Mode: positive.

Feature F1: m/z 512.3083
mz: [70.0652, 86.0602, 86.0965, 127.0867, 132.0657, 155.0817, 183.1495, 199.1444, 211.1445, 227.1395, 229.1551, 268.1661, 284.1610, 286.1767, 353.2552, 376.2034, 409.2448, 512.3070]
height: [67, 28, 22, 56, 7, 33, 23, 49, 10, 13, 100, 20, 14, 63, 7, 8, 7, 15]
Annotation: Likely formula C24H41N5O7 ([M+H]+, ion C24H42N5O7+). Likely class: Polypeptides. tR 4.1 min.
Annotated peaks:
- 512.3070 C24H42N5O7+ precursor
- 409.2448 C20H33N4O5+
- 353.2552 C18H33N4O3+
- 286.1767 C13H24N3O4+
- 284.1610 C13H22N3O4+
- 268.1661 C13H22N3O3+
- 229.1551 C11H21N2O3+
- 227.1395 C11H19N2O3+
- 211.1445 C11H19N2O2+
- 199.1444 C10H19N2O2+
- 183.1495 C10H19N2O+
- 155.0817 C7H11N2O2+
- 132.0657 C5H10NO3+
- 127.0867 C6H11N2O+
- 86.0965 C5H12N+
- 86.0602 C4H8NO+
- 70.0652 C4H8N+

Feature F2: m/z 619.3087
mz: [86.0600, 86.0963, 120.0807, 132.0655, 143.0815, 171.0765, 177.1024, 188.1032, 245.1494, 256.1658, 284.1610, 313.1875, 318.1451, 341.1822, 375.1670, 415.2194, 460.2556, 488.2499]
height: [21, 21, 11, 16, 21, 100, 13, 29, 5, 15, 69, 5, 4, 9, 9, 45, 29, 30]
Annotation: Likely formula C29H42N6O9 ([M+H]+, ion C29H43N6O9+). Likely class: Carboxylic acids and derivatives. tR 4.1 min.
Candidates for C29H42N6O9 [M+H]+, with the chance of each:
- CC(C)CC(NC(=O)CNC(=O)C1CC(O)CN1C(=O)C(Cc1ccccc1)NC(=O)CN)C(=O)N1CC(O)CC1C(=O)O (in silico), p=0.12
- CCC(C)C(NC(=O)CNC(=O)C1CC(O)CN1C(=O)C(Cc1ccccc1)NC(=O)CN)C(=O)N1CC(O)CC1C(=O)O (in silico), p=0.03
- something else, p=0.85
Annotated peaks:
- 488.2499 C24H34N5O6+
- 415.2194 C18H31N4O7+
- 375.1670 C18H23N4O5+
- 341.1822 C15H25N4O5+
- 313.1875 C14H25N4O4+
- 284.1610 C13H22N3O4+
- 256.1658 C12H22N3O3+
- 245.1494 C11H21N2O4+
- 188.1032 C7H14N3O3+
- 177.1024 C10H13N2O+
- 171.0765 C7H11N2O3+
- 143.0815 C6H11N2O2+
- 132.0655 C5H10NO3+
- 120.0807 C8H10N+
- 86.0963 C5H12N+
- 86.0600 C4H8NO+

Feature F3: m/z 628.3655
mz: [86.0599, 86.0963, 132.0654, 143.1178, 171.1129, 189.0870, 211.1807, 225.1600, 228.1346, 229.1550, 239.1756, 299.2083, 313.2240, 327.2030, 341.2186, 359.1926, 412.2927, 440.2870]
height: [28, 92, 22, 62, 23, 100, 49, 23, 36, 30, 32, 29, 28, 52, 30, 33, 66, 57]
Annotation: Likely formula C28H49N7O9 ([M+H]+, ion C28H50N7O9+). tR 4.1 min.
Annotated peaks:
- 412.2927 C20H38N5O4+
- 359.1926 C15H27N4O6+
- 341.2186 C16H29N4O4+
- 327.2030 C15H27N4O4+
- 313.2240 C15H29N4O3+
- 299.2083 C14H27N4O3+
- 239.1756 C13H23N2O2+
- 229.1550 C11H21N2O3+
- 228.1346 C10H18N3O3+
- 225.1600 C12H21N2O2+
- 211.1807 C12H23N2O+
- 189.0870 C7H13N2O4+
- 171.1129 C8H15N2O2+
- 143.1178 C7H15N2O+
- 132.0654 C5H10NO3+
- 86.0963 C5H12N+
- 86.0599 C4H8NO+

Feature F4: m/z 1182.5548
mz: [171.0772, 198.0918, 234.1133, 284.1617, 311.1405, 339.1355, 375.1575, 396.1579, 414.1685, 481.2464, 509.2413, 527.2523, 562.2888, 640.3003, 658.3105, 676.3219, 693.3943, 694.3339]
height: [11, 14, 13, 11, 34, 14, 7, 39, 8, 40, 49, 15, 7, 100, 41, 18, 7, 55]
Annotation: No annotation. tR 4.1 min.

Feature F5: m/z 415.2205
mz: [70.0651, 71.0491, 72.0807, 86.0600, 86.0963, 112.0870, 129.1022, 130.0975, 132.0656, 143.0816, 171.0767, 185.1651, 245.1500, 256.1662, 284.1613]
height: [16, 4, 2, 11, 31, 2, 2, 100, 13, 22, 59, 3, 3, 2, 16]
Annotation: Composition C18H31N4O7+; not identified further. May be an in-source fragment. tR 4.1 min.
Annotated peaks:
- 284.1613 C13H22N3O4+
- 171.0767 C7H11N2O3+
- 143.0816 C6H11N2O2+
- 132.0656 C5H10NO3+
- 130.0975 C5H12N3O+
- 86.0963 C5H12N+
- 86.0600 C4H8NO+
- 70.0651 C4H8N+

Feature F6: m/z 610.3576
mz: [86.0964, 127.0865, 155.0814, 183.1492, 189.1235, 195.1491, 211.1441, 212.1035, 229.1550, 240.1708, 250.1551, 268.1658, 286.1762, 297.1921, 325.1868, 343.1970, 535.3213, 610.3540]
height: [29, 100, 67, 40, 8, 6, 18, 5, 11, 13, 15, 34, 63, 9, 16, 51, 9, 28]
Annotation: Likely formula C28H47N7O8 ([M+H]+, ion C28H48N7O8+). tR 4.1 min.
Annotated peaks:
- 610.3540 C28H48N7O8+ precursor
- 343.1970 C15H27N4O5+
- 286.1762 C13H24N3O4+
- 268.1658 C13H22N3O3+
- 250.1551 C13H20N3O2+
- 240.1708 C12H22N3O2+
- 229.1550 C11H21N2O3+
- 212.1035 C9H14N3O3+
- 211.1441 C11H19N2O2+
- 195.1491 C11H19N2O+
- 189.1235 C8H17N2O3+
- 183.1492 C10H19N2O+
- 155.0814 C7H11N2O2+
- 127.0865 C6H11N2O+
- 86.0964 C5H12N+

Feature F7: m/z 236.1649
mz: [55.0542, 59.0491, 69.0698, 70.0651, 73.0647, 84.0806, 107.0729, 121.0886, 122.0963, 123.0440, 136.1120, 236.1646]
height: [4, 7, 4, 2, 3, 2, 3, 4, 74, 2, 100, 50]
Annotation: Composition C14H22NO2+; not identified further. tR 4.1 min.
Annotated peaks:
- 236.1646 C14H22NO2+ precursor
- 136.1120 C9H14N+
- 122.0963 C8H12N+
- 59.0491 C3H7O+

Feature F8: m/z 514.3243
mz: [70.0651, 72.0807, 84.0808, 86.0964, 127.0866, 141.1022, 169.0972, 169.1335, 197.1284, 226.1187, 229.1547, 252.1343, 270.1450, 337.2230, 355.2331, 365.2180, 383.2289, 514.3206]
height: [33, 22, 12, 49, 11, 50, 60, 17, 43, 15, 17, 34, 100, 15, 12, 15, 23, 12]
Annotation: Likely formula C24H43N5O7 ([M+H]+, ion C24H44N5O7+). Likely class: Polypeptides. tR 4.1 min.
Annotated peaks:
- 514.3206 C24H44N5O7+ precursor
- 383.2289 C18H31N4O5+
- 365.2180 C18H29N4O4+
- 355.2331 C17H31N4O4+
- 270.1450 C12H20N3O4+
- 252.1343 C12H18N3O3+
- 229.1547 C11H21N2O3+
- 226.1187 C10H16N3O3+
- 197.1284 C10H17N2O2+
- 169.1335 C9H17N2O+
- 169.0972 C8H13N2O2+
- 141.1022 C7H13N2O+
- 127.0866 C6H11N2O+
- 86.0964 C5H12N+
- 84.0808 C5H10N+
- 72.0807 C4H10N+
- 70.0651 C4H8N+

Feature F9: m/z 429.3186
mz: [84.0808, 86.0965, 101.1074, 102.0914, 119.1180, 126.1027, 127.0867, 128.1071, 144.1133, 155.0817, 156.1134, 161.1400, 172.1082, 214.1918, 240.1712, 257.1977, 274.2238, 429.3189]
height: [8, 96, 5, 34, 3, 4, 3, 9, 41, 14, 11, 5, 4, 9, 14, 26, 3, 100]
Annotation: Likely formula C20H40N6O4 ([M+H]+, ion C20H41N6O4+). Likely class: Carboxylic acids and derivatives. tR 4.1 min.
Candidates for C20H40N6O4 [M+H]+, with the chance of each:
- Acetyl-leucyl-leucyl-argininol, CC(=O)NC(CC(C)C)C(=O)NC(CC(C)C)C(=O)NC(CO)CCCNC(=N)N, p=0.19
- Acetyl-leucyl-isoleucyl-argininol, CCC(C)C(NC(=O)C(CC(C)C)NC(C)=O)C(=O)NC(CO)CCCNC(=N)N, p=0.10
- something else, p=0.71
Annotated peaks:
- 429.3189 C20H41N6O4+ precursor
- 257.1977 C12H25N4O2+
- 240.1712 C12H22N3O2+
- 214.1918 C11H24N3O+
- 172.1082 C7H14N3O2+
- 161.1400 C6H17N4O+
- 156.1134 C7H14N3O+
- 155.0817 C7H11N2O2+
- 144.1133 C6H14N3O+
- 128.1071 C7H14NO+
- 126.1027 C6H12N3+
- 102.0914 C5H12NO+
- 101.1074 C5H13N2+
- 86.0965 C5H12N+
- 84.0808 C5H10N+

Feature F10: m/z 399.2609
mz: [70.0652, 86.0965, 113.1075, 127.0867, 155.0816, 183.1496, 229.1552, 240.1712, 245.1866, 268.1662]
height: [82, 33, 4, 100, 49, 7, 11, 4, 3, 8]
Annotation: Likely formula C19H34N4O5 ([M+H]+, ion C19H35N4O5+). Likely class: Polypeptides. tR 4.2 min.
Annotated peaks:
- 268.1662 C13H22N3O3+
- 240.1712 C12H22N3O2+
- 229.1552 C11H21N2O3+
- 183.1496 C10H19N2O+
- 155.0816 C7H11N2O2+
- 127.0867 C6H11N2O+
- 113.1075 C6H13N2+
- 86.0965 C5H12N+
- 70.0652 C4H8N+

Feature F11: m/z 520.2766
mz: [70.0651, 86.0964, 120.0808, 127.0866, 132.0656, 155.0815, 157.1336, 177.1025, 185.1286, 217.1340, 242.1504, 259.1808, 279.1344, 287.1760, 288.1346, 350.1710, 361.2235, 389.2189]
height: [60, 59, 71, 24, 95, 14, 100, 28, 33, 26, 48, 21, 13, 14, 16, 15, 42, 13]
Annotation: Likely formula C25H37N5O7 ([M+H]+, ion C25H38N5O7+). Likely class: Polypeptides. tR 4.2 min.
Annotated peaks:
- 389.2189 C20H29N4O4+
- 350.1710 C17H24N3O5+
- 288.1346 C15H18N3O3+
- 287.1760 C17H23N2O2+
- 279.1344 C14H19N2O4+
- 259.1808 C16H23N2O+
- 242.1504 C11H20N3O3+
- 217.1340 C13H17N2O+
- 185.1286 C9H17N2O2+
- 177.1025 C10H13N2O+
- 157.1336 C8H17N2O+
- 155.0815 C7H11N2O2+
- 132.0656 C5H10NO3+
- 127.0866 C6H11N2O+
- 120.0808 C8H10N+
- 86.0964 C5H12N+
- 70.0651 C4H8N+

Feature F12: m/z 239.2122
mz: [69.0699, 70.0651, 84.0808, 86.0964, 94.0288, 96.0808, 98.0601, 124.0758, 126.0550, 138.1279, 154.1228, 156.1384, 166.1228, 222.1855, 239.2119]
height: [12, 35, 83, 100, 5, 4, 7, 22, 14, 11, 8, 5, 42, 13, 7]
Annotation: Composition C14H27N2O+; not identified further. tR 4.2 min.
Annotated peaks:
- 239.2119 C14H27N2O+ precursor
- 222.1855 C14H24NO+ loss of NH3
- 166.1228 C10H16NO+ loss of C4H11N
- 156.1384 C9H18NO+ loss of C5H9N
- 154.1228 C9H16NO+ loss of C5H11N
- 138.1279 C9H16N+
- 124.0758 C7H10NO+
- 98.0601 C5H8NO+
- 94.0288 C5H4NO+
- 86.0964 C5H12N+
- 84.0808 C5H10N+
- 70.0651 C4H8N+
- 69.0699 C5H9+

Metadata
Organism: Burkholderia
MS platform: Orbitrap ID-X
Study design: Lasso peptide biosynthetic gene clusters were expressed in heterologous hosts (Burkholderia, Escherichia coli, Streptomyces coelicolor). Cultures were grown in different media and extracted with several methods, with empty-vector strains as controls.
Medium: 2S4G
Method: Orbitrap ID-X LC-MS/MS
Extract: butanol
Project: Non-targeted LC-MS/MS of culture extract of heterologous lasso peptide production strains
